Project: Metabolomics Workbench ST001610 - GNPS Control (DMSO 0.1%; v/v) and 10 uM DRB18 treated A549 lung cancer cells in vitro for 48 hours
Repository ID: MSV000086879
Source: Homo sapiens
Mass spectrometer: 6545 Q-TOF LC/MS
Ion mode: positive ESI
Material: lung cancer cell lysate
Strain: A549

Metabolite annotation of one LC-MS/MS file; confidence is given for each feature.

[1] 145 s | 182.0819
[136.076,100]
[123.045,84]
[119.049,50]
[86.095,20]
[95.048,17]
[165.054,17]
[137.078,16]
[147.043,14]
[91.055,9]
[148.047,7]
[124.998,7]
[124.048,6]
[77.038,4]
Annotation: Tyrosine, C9H11NO3, [M+H]+, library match (level 2). SMILES NC(Cc1ccc(O)cc1)C(=O)O. Class: Organic acids and derivatives / Carboxylic acids and derivatives.
Peak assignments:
91.055 C7H7+ (loss of C2H5NO3)
95.048 C6H7O+ (loss of C3H5NO2)
119.049 C8H7O+ (loss of CH5NO2)
136.076 C8H10NO+ (loss of CH2O2)
147.043 C9H7O2+ (loss of H2O + NH3)
165.054 C9H9O3+ (loss of NH3)

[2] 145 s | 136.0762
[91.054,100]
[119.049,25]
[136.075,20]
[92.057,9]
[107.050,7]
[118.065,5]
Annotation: The ion is C8H10NO+. Possibly formed in the source. Confidence 1.00.
Peak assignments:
91.054 C7H7+ (loss of CH3NO)
107.050 C7H7O+ (loss of CH3N)
118.065 C8H8N+ (loss of H2O)
119.049 C8H7O+ (loss of NH3)
136.075 C8H10NO+ precursor

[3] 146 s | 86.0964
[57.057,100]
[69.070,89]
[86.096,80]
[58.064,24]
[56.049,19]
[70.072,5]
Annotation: Ion C5H12N+, likely [M+H]+ of C5H11N; structure open. Confidence 0.92.
Peak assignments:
56.049 C3H6N+ (loss of C2H6)
69.070 C5H9+ (loss of NH3)
86.096 C5H12N+ precursor

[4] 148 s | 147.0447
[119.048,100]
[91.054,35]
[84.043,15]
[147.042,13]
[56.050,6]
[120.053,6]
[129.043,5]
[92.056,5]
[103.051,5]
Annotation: The ion is C9H7O2+. Possibly formed in the source. Confidence 1.00.
Peak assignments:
91.054 C7H7+ (loss of C2O2)
119.048 C8H7O+ (loss of CO)

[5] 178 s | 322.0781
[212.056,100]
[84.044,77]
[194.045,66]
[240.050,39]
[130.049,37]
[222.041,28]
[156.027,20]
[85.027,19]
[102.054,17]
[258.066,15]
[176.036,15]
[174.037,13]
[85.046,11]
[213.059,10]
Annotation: Ion C11H16NO10+, likely [M+H]+ of C11H15NO10; structure open. Confidence 0.98.
Ranked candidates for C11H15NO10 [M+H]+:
O=C(O)CCC(NC(=O)CC(O)(CC(=O)O)C(=O)O)C(=O)O (30%)
O=C(O)CCC(NC(=O)C(O)(CC(=O)O)CC(=O)O)C(=O)O (23%)
NC(CCC(=O)O)C(=O)OC(CC(=O)O)(CC(=O)O)C(=O)O (5%)
other (42%)
Peak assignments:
84.044 C4H6NO+
102.054 C4H8NO2+
130.049 C5H8NO3+
194.045 C9H8NO4+
212.056 C9H10NO5+
222.041 C10H8NO5+
240.050 C10H10NO6+ (loss of CH6O4)

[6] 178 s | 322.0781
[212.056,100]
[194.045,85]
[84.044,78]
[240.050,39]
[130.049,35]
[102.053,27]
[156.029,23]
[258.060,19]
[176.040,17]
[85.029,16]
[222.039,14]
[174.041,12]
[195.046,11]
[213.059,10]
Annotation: Ion C11H16NO10+, likely [M+H]+ of C11H15NO10; structure open. Likely class: Carboxylic acids and derivatives. Confidence 0.97.
Ranked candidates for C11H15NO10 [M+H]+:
O=C(O)CCC(NC(=O)CC(O)(CC(=O)O)C(=O)O)C(=O)O (30%)
O=C(O)CCC(NC(=O)C(O)(CC(=O)O)CC(=O)O)C(=O)O (23%)
NC(CCC(=O)O)C(=O)OC(CC(=O)O)(CC(=O)O)C(=O)O (5%)
other (42%)
Peak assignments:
84.044 C4H6NO+
85.029 C4H5O2+
130.049 C5H8NO3+
156.029 C6H6NO4+
194.045 C9H8NO4+
212.056 C9H10NO5+
222.039 C10H8NO5+
240.050 C10H10NO6+ (loss of CH6O4)
258.060 C10H12NO7+ (loss of CH2O2 + H2O)

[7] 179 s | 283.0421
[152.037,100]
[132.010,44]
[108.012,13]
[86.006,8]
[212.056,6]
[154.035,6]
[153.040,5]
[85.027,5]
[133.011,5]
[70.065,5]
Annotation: No annotation.

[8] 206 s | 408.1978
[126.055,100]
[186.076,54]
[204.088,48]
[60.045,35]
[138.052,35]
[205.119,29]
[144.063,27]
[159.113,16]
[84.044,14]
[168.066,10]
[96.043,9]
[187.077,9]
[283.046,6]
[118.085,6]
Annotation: Ion C16H30N3O9+, likely [M+H]+ of C16H29N3O9; structure open. Likely class: Organooxygen compounds. Confidence 0.98.
Ranked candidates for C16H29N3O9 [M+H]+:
CC(=O)NC1C(OCC(N)C(=O)NC(C(=O)O)C(C)C)OC(CO)C(O)C1O (in silico) (20%)
other (80%)
Peak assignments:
60.045 C2H6NO+
84.044 C4H6NO+
96.043 C5H6NO+
118.085 C5H12NO2+
126.055 C6H8NO2+
159.113 C7H15N2O2+
186.076 C8H12NO4+
204.088 C8H14NO5+
205.119 C8H17N2O4+

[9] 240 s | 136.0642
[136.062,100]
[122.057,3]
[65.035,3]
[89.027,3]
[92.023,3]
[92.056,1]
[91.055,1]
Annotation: No confident match or formula.

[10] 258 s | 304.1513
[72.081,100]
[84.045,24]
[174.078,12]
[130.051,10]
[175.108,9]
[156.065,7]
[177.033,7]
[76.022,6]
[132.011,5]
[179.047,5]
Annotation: Ion C12H22N3O6+, likely [M+H]+ of C12H21N3O6; structure open. Confidence 0.98.
Ranked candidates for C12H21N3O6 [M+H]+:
gamma-Glu-Val-Gly, CC(C)C(NC(=O)CCC(N)C(=O)O)C(=O)NCC(=O)O (11%)
other (89%)
Peak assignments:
72.081 C4H10N+
84.045 C4H6NO+
156.065 C7H10NO3+
174.078 C10H10N2O+•
175.108 C7H15N2O3+

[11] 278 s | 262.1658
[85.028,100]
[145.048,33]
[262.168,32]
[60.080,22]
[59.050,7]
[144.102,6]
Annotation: Lipid: CAR 5:0;O (C12H23NO5, [M+H]+).
Peak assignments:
59.050 C3H7O+
60.080 C3H10N+
85.028 C4H5O2+
144.102 C7H14NO2+

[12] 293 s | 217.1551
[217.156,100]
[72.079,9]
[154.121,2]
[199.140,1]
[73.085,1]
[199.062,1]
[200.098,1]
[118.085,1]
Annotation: No confident match or formula.

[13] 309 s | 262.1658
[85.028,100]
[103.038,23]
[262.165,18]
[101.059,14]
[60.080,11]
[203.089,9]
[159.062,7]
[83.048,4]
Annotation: [M+H]+ of CAR 5:0;O, C12H23NO5 (rule-based lipid annotation).
Peak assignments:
60.080 C3H10N+
83.048 C5H7O+
85.028 C4H5O2+
101.059 C5H9O2+
262.165 C12H24NO5+ precursor

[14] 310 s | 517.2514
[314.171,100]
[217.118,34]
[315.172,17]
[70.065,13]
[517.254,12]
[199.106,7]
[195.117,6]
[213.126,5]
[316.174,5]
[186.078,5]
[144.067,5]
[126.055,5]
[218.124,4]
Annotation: Ion C22H37N4O10+, likely [M+H]+ of C22H36N4O10; structure open. Likely class: Polypeptides. Confidence 0.97.
Ranked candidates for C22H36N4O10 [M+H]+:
CC(=O)NC1C(OC(C)C(NC(=O)C2CCCN2C(=O)C2CCCN2)C(=O)O)OC(CO)C(O)C1O (in silico) (22%)
other (78%)
Peak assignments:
70.065 C4H8N+
126.055 C6H8NO2+
195.117 C15H15+
199.106 C9H15N2O3+
217.118 C9H17N2O4+
314.171 C14H24N3O5+
517.254 C22H37N4O10+ precursor

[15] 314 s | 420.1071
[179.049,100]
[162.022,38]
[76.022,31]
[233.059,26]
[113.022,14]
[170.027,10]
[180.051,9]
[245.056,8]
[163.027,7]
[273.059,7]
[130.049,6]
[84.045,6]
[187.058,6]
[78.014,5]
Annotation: Ion C15H22N3O9S+, likely [M+H]+ of C15H21N3O9S; structure open. Likely class: Carboxylic acids and derivatives. Confidence 0.86.
Peak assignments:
76.022 C2H6NS+
84.045 C4H6NO+
113.022 C3H3N3O2+•
130.049 C5H8NO3+
162.022 C5H8NO3S+
170.027 C7H8NO2S+
187.058 C12H11S+
233.059 C8H13N2O4S+
245.056 C12H9N2O4+

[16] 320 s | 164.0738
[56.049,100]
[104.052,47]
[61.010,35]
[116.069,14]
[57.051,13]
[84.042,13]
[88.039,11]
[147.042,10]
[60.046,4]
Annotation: The ion is C6H14NO2S+. Likely class: Carboxylic acids and derivatives. Confidence 1.00.
Peak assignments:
56.049 C3H6N+
61.010 C2H5S+
88.039 C3H6NO2+ (loss of C3H8S)
104.052 C4H10NS+ (loss of C2H4O2)

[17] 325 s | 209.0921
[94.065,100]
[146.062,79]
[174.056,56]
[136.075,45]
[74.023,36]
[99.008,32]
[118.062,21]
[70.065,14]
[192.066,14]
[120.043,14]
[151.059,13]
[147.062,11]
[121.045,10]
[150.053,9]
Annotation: Putatively Kynurenine (C10H12N2O3, [M+H]+): c1cccc(C(=O)CC(N)C(=O)O)c1N.
Peak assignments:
74.023 C2H4NO2+
94.065 C6H8N+ (*c1ccccc1N)
99.008 C4H3O3+
136.075 C8H10NO+ (*CC(=O)c1ccccc1N)
192.066 C10H10NO3+ (loss of NH3)

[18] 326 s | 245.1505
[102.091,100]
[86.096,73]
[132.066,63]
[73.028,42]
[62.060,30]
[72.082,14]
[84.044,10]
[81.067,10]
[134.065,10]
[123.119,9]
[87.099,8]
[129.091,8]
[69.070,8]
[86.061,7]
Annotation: Ion C11H21N2O4+, likely [M+H]+ of C11H20N2O4; structure open. Confidence 0.94.
Ranked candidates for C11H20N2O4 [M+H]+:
CC(C)CC(N)C(=O)N1CC(O)CC1C(=O)O (21%)
isoleucyl-hydroxyproline, CCC(C)C(N)C(=O)N1CC(O)CC1C(=O)O (15%)
other (64%)
Peak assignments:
62.060 C2H8NO+
69.070 C5H9+
73.028 C3H5O2+
84.044 C4H6NO+
86.061 C4H8NO+
86.096 C5H12N+
102.091 C5H12NO+
129.091 C7H13O2+
132.066 C5H10NO3+

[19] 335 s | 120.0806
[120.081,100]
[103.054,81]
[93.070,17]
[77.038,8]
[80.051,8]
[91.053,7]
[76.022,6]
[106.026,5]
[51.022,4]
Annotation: The ion is C8H10N+. Confidence 1.00.
Peak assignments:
77.038 C6H5+ (loss of C2H5N)
91.053 C7H7+ (loss of CH3N)
93.070 C7H9+ (loss of HCN)
103.054 C8H7+ (loss of NH3)
120.081 C8H10N+ precursor

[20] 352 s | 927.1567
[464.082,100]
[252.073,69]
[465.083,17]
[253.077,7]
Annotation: Not annotated.
